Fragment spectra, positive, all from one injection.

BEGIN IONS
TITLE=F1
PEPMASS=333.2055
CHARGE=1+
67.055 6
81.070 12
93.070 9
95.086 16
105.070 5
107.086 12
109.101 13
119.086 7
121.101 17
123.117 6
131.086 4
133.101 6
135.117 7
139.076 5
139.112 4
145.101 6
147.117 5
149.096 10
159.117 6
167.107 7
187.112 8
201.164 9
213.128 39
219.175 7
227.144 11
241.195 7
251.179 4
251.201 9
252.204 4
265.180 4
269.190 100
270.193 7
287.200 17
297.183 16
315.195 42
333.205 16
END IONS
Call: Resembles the [M+H-H2O]+ spectrum of 12,15-dihydroxy-7-methyl-8-oxabicyclo[11.3.0]hexadeca-2,10-dien-9-one (CC1CCCC=CC2CC(O)CC2C(O)C=CC(=O)O1, m/z 263.1642); the precursor differs by +C4H6O. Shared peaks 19, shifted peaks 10. Ion formula C20H29O4+. The scaffold is a hypothesis. It comes off at 3.8 min.
Peak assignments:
m/z 67.055 C5H7+
m/z 81.070 C6H9+
m/z 93.070 C7H9+
m/z 95.086 C7H11+
m/z 105.070 C8H9+
m/z 107.086 C8H11+
m/z 109.101 C8H13+
m/z 119.086 C9H11+
m/z 123.117 C9H15+
m/z 131.086 C10H11+
m/z 149.096 C10H13O+ (loss of C10H16O3)
m/z 187.112 C13H15O+ (loss of C7H14O3)
m/z 213.128 C15H17O+ (loss of C5H12O3)
m/z 219.175 C15H23O+ (loss of C5H6O3)
m/z 227.144 C16H19O+ (loss of C4H10O3)
m/z 269.190 C19H25O+ (loss of CH2O2 + H2O)
m/z 287.200 C19H27O2+ (loss of CH2O2)
m/z 315.195 C20H27O3+ (loss of H2O)
m/z 333.205 precursor

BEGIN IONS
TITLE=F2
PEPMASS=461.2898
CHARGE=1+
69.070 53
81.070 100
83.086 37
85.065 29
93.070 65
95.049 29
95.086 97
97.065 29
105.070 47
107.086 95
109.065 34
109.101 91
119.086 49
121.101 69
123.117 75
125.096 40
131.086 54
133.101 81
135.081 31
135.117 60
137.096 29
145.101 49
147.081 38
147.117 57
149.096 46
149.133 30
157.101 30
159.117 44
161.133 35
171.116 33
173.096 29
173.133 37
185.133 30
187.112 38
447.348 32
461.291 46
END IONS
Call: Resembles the [M+H]+ spectrum of Alisol C monoacetate (CC(=O)OC(CC(C)C1=C2CC(O)C3C4(C)CCC(=O)C(C)(C)C4CCC3(C)C2(C)CC1=O)C1OC1(C)C, m/z 529.3524); the precursor differs by -C5H8. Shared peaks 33, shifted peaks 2. Ion C27H41O6+, neutral C27H40O6. Most simply a prenyl unit removed, position undetermined. Treat the relationship as a lead only. It comes off at 3.8 min.
Peak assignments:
m/z 69.070 C5H9+
m/z 81.070 C6H9+
m/z 93.070 C7H9+
m/z 95.049 C6H7O+
m/z 95.086 C7H11+
m/z 105.070 C8H9+
m/z 107.086 C8H11+
m/z 109.065 C7H9O+
m/z 109.101 C8H13+
m/z 119.086 C9H11+
m/z 123.117 C9H15+
m/z 131.086 C10H11+
m/z 135.081 C9H11O+
m/z 137.096 C9H13O+
m/z 147.081 C10H11O+
m/z 149.096 C10H13O+
m/z 149.133 C11H17+
m/z 157.101 C12H13+
m/z 161.133 C12H17+
m/z 171.116 C13H15+
m/z 173.096 C12H13O+
m/z 173.133 C13H17+
m/z 185.133 C14H17+
m/z 187.112 C13H15O+
m/z 461.291 precursor

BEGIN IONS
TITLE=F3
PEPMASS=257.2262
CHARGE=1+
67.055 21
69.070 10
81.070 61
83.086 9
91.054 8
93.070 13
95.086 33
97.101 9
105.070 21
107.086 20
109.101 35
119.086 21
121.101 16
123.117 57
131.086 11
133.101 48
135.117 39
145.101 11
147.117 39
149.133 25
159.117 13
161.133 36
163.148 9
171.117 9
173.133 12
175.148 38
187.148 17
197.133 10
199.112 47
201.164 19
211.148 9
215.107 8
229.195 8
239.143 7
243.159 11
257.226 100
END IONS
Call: The ion is C19H29+. It comes off at 3.8 min.
Peak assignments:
m/z 67.055 C5H7+ (loss of C14H22)
m/z 69.070 C5H9+ (loss of C14H20)
m/z 81.070 C6H9+ (loss of C13H20)
m/z 83.086 C6H11+ (loss of C13H18)
m/z 91.054 C7H7+ (loss of C12H22)
m/z 93.070 C7H9+ (loss of C12H20)
m/z 95.086 C7H11+ (loss of C12H18)
m/z 97.101 C7H13+ (loss of C12H16)
m/z 105.070 C8H9+ (loss of C11H20)
m/z 107.086 C8H11+ (loss of C11H18)
m/z 109.101 C8H13+ (loss of C11H16)
m/z 119.086 C9H11+ (loss of C10H18)
m/z 123.117 C9H15+ (loss of C10H14)
m/z 131.086 C10H11+ (loss of C9H18)
m/z 149.133 C11H17+ (loss of C8H12)
m/z 161.133 C12H17+ (loss of C7H12)
m/z 163.148 C12H19+ (loss of C7H10)
m/z 171.117 C13H15+ (loss of C6H14)
m/z 173.133 C13H17+ (loss of C6H12)
m/z 175.148 C13H19+ (loss of C6H10)
m/z 187.148 C14H19+ (loss of C5H10)
m/z 201.164 C15H21+ (loss of C4H8)
m/z 229.195 C17H25+ (loss of C2H4)
m/z 257.226 precursor

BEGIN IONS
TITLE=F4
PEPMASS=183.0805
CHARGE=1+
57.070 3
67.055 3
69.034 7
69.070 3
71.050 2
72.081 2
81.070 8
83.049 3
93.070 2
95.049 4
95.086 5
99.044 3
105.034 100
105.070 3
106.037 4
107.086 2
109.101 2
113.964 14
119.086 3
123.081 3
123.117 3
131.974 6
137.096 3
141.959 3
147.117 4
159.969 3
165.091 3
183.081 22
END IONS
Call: [M+H]+ of C13H10O: Benzophenone, O=C(c1ccccc1)c1ccccc1. Likely class: Benzene and substituted derivatives. It comes off at 3.8 min.
Possible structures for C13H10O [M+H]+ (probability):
Benzophenone, O=C(c1ccccc1)c1ccccc1: 0.91
not listed: 0.09
Peak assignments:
m/z 69.034 C4H5O+ (loss of C9H6)
m/z 95.049 C6H7O+ (loss of C7H4)
m/z 105.034 C7H5O+ benzoyl
m/z 183.081 precursor

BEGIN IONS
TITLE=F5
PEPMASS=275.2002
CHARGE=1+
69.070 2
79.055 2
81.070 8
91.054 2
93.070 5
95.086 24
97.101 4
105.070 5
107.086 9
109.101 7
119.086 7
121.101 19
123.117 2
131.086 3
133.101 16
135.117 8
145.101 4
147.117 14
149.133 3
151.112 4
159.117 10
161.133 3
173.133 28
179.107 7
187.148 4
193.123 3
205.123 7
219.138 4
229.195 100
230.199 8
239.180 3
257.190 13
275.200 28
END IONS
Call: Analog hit: (5xi,9xi,13alpha)-Pimara-7,15-dien-18-oic acid | C=CC1(C)CCC2C(=CCC3C(C)(C(=O)O)CCCC23C)C1 | [M+H]+ | delta -28.0313 | -C2H4. 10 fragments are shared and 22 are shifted. Likely C18H26O2, observed as [M+H]+. The scaffold is a hypothesis. It comes off at 3.9 min.
Peak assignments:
m/z 79.055 C6H7+ (loss of C12H20O2)
m/z 81.070 C6H9+ (loss of C12H18O2)
m/z 91.054 C7H7+ (loss of C11H20O2)
m/z 93.070 C7H9+ (loss of C11H18O2)
m/z 95.086 C7H11+ (loss of C11H16O2)
m/z 97.101 C7H13+ (loss of C11H14O2)
m/z 105.070 C8H9+ (loss of C10H18O2)
m/z 107.086 C8H11+ (loss of C10H16O2)
m/z 109.101 C8H13+ (loss of C10H14O2)
m/z 119.086 C9H11+ (loss of C9H16O2)
m/z 123.117 C9H15+ (loss of C9H12O2)
m/z 131.086 C10H11+ (loss of C8H16O2)
m/z 149.133 C11H17+ (loss of C7H10O2)
m/z 151.112 C10H15O+ (loss of C8H12O)
m/z 161.133 C12H17+ (loss of C6H10O2)
m/z 173.133 C13H17+ (loss of C5H10O2)
m/z 179.107 C11H15O2+ (loss of C7H12)
m/z 187.148 C14H19+ (loss of C4H8O2)
m/z 193.123 C12H17O2+ (loss of C6H10)
m/z 219.138 C14H19O2+ (loss of C4H8)
m/z 229.195 C17H25+ (loss of CH2O2)
m/z 239.180 C18H23+ (loss of 2 H2O)
m/z 257.190 C18H25O+ (loss of H2O)
m/z 275.200 precursor

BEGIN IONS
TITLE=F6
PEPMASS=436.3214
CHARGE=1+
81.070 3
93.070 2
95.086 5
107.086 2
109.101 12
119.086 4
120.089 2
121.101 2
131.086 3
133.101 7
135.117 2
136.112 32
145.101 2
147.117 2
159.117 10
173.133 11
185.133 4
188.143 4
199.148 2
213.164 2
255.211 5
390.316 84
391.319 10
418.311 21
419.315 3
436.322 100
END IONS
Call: The ion is C29H42NO2+. It comes off at 3.9 min.
Peak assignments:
m/z 95.086 C7H11+
m/z 109.101 C8H13+
m/z 119.086 C9H11+
m/z 131.086 C10H11+
m/z 136.112 C9H14N+
m/z 173.133 C13H17+
m/z 185.133 C14H17+
m/z 188.143 C13H18N+
m/z 255.211 C19H27+ (loss of C10H15NO2)
m/z 390.316 C28H40N+ (loss of CH2O2)
m/z 418.311 C29H40NO+ (loss of H2O)
m/z 436.322 precursor

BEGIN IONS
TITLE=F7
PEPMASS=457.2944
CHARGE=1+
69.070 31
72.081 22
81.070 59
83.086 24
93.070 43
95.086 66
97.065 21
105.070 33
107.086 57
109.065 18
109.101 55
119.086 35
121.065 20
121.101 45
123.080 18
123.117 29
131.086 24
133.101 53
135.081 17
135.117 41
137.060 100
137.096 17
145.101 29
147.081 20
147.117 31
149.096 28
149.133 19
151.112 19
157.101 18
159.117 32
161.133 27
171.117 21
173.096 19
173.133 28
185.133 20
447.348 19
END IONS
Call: The ion is C28H41O5+. It comes off at 3.9 min.
Peak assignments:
m/z 69.070 C5H9+
m/z 81.070 C6H9+
m/z 83.086 C6H11+
m/z 93.070 C7H9+
m/z 95.086 C7H11+
m/z 97.065 C6H9O+
m/z 105.070 C8H9+
m/z 107.086 C8H11+
m/z 109.065 C7H9O+
m/z 109.101 C8H13+
m/z 119.086 C9H11+
m/z 121.065 C8H9O+
m/z 123.080 C8H11O+
m/z 123.117 C9H15+
m/z 131.086 C10H11+
m/z 135.081 C9H11O+
m/z 137.060 C8H9O2+
m/z 137.096 C9H13O+
m/z 147.081 C10H11O+
m/z 149.096 C10H13O+
m/z 149.133 C11H17+
m/z 151.112 C10H15O+
m/z 157.101 C12H13+
m/z 161.133 C12H17+
m/z 171.117 C13H15+
m/z 173.096 C12H13O+
m/z 173.133 C13H17+
m/z 185.133 C14H17+

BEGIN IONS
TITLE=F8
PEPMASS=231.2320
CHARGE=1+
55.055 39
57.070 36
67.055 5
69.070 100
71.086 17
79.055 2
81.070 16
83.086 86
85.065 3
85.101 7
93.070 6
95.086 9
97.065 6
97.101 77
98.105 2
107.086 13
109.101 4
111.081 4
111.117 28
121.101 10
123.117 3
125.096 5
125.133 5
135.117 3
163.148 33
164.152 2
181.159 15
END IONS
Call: C14H31O2+; most likely C14H30O2 as [M+H]+. No structure assigned. It comes off at 3.9 min.
Peak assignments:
m/z 55.055 C4H7+ (loss of C10H24O2)
m/z 57.070 C4H9+ (loss of C10H22O2)
m/z 67.055 C5H7+ (loss of C9H24O2)
m/z 69.070 C5H9+ (loss of C9H22O2)
m/z 71.086 C5H11+ (loss of C9H20O2)
m/z 81.070 C6H9+ (loss of C8H22O2)
m/z 83.086 C6H11+ (loss of C8H20O2)
m/z 85.101 C6H13+ (loss of C8H18O2)
m/z 95.086 C7H11+ (loss of C7H20O2)
m/z 97.101 C7H13+ (loss of C7H18O2)
m/z 109.101 C8H13+ (loss of C6H18O2)
m/z 111.117 C8H15+ (loss of C6H16O2)
m/z 125.133 C9H17+ (loss of C5H14O2)

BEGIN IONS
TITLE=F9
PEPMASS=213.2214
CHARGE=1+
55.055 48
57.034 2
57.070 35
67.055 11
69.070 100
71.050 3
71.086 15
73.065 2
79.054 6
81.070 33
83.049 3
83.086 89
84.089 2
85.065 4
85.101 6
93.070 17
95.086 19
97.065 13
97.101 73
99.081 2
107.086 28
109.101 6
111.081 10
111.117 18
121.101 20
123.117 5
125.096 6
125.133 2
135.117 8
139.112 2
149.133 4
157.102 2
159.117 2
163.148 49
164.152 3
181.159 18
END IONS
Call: C14H29O+; most likely C14H28O as [M+H]+. No structure assigned. It comes off at 3.9 min.
Peak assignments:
m/z 55.055 C4H7+ (loss of C10H22O)
m/z 57.070 C4H9+ (loss of C10H20O)
m/z 67.055 C5H7+ (loss of C9H22O)
m/z 69.070 C5H9+ (loss of C9H20O)
m/z 71.086 C5H11+ (loss of C9H18O)
m/z 81.070 C6H9+ (loss of C8H20O)
m/z 83.086 C6H11+ (loss of C8H18O)
m/z 85.065 C5H9O+ (loss of C9H20)
m/z 85.101 C6H13+ (loss of C8H16O)
m/z 95.086 C7H11+ (loss of C7H18O)
m/z 97.101 C7H13+ (loss of C7H16O)
m/z 109.101 C8H13+ (loss of C6H16O)
m/z 111.117 C8H15+ (loss of C6H14O)

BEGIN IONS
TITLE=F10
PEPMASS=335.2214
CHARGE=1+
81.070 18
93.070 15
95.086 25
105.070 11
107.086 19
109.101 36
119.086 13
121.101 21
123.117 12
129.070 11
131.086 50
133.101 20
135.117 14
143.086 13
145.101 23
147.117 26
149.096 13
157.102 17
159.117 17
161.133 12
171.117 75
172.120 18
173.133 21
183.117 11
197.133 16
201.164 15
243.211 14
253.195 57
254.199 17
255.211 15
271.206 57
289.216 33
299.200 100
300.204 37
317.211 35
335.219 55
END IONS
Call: [M+H]+ of C20H30O4; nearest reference C=CC1(C)CC(O)C2(CCC3C(C)(C(=O)O)CCCC3(C)C2=O)C1, or a close isomer. (Organooxygen compounds). It comes off at 3.9 min.
Peak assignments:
m/z 105.070 C8H9+
m/z 107.086 C8H11+
m/z 109.101 C8H13+
m/z 119.086 C9H11+
m/z 123.117 C9H15+
m/z 131.086 C10H11+
m/z 157.102 C12H13+ (loss of C8H18O4)
m/z 161.133 C12H17+ (loss of C8H14O4)
m/z 171.117 C13H15+ (loss of C7H16O4)
m/z 173.133 C13H17+ (loss of C7H14O4)
m/z 183.117 C14H15+ (loss of C6H16O4)
m/z 201.164 C15H21+ (loss of C5H10O4)
m/z 243.211 C18H27+ (loss of C2H4O4)
m/z 253.195 C19H25+ (loss of CH6O4)
m/z 255.211 C19H27+ (loss of CH4O4)
m/z 271.206 C19H27O+ (loss of CH2O2 + H2O)
m/z 289.216 C19H29O2+ (loss of CH2O2)
m/z 299.200 C20H27O2+ (loss of 2 H2O)
m/z 317.211 C20H29O3+ (loss of H2O)
m/z 335.219 precursor

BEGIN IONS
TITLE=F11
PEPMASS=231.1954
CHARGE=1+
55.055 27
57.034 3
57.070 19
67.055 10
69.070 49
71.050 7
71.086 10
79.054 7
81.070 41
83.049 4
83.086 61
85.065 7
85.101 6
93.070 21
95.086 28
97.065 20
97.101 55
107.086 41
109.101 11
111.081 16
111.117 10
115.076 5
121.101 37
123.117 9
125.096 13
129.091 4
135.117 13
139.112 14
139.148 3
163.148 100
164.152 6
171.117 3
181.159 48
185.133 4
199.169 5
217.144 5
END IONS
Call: Level 3: related to the [M+H]+ ion of 12-Hydroxy lauric acid, O=C(O)CCCCCCCCCCCO, with +CH2 (+14.0157 Da). (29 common, 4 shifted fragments) Formula C13H26O3, [M+H]+. Suggests one more CH2 (methylated form or homolog). It comes off at 3.9 min.
Peak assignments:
m/z 55.055 C4H7+ (loss of C9H20O3)
m/z 57.034 C3H5O+ (loss of C10H22O2)
m/z 57.070 C4H9+ (loss of C9H18O3)
m/z 67.055 C5H7+ (loss of C8H20O3)
m/z 69.070 C5H9+ (loss of C8H18O3)
m/z 71.050 C4H7O+ (loss of C9H20O2)
m/z 71.086 C5H11+ (loss of C8H16O3)
m/z 79.054 C6H7+ (loss of C7H20O3)
m/z 81.070 C6H9+ (loss of C7H18O3)
m/z 83.049 C5H7O+ (loss of C8H20O2)
m/z 83.086 C6H11+ (loss of C7H16O3)
m/z 85.065 C5H9O+ (loss of C8H18O2)
m/z 85.101 C6H13+ (loss of C7H14O3)
m/z 93.070 C7H9+ (loss of C6H18O3)
m/z 95.086 C7H11+ (loss of C6H16O3)
m/z 97.065 C6H9O+ (loss of C7H18O2)
m/z 97.101 C7H13+ (loss of C6H14O3)
m/z 107.086 C8H11+ (loss of C5H16O3)
m/z 109.101 C8H13+ (loss of C5H14O3)
m/z 111.081 C7H11O+ (loss of C6H16O2)
m/z 111.117 C8H15+ (loss of C5H12O3)
m/z 115.076 C6H11O2+ (loss of C7H16O)
m/z 123.117 C9H15+ (loss of C4H12O3)
m/z 125.096 C8H13O+ (loss of C5H14O2)
m/z 129.091 C7H13O2+ (loss of C6H14O)
m/z 139.148 C10H19+ (loss of C3H8O3)
m/z 163.148 C12H19+ (loss of CH8O3)
m/z 181.159 C12H21O+ (loss of CH6O2)
m/z 199.169 C12H23O2+ (loss of CH4O)

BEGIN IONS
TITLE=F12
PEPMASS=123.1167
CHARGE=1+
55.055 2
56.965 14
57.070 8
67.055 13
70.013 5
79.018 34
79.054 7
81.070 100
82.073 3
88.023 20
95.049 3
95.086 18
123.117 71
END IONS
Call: The ion is C9H15+. It comes off at 3.9 min.
Peak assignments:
m/z 57.070 C4H9+ (loss of C5H6)
m/z 67.055 C5H7+ (loss of C4H8)
m/z 79.054 C6H7+ (loss of C3H8)
m/z 81.070 C6H9+ (loss of C3H6)
m/z 95.086 C7H11+ (loss of C2H4)
m/z 123.117 precursor

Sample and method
Source given for the study: environmental samples
Acquired on: Q Exactive
Preparation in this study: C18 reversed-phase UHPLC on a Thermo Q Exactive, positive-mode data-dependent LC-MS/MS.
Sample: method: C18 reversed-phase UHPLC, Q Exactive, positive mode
Title: EMP 500 Metabolomics
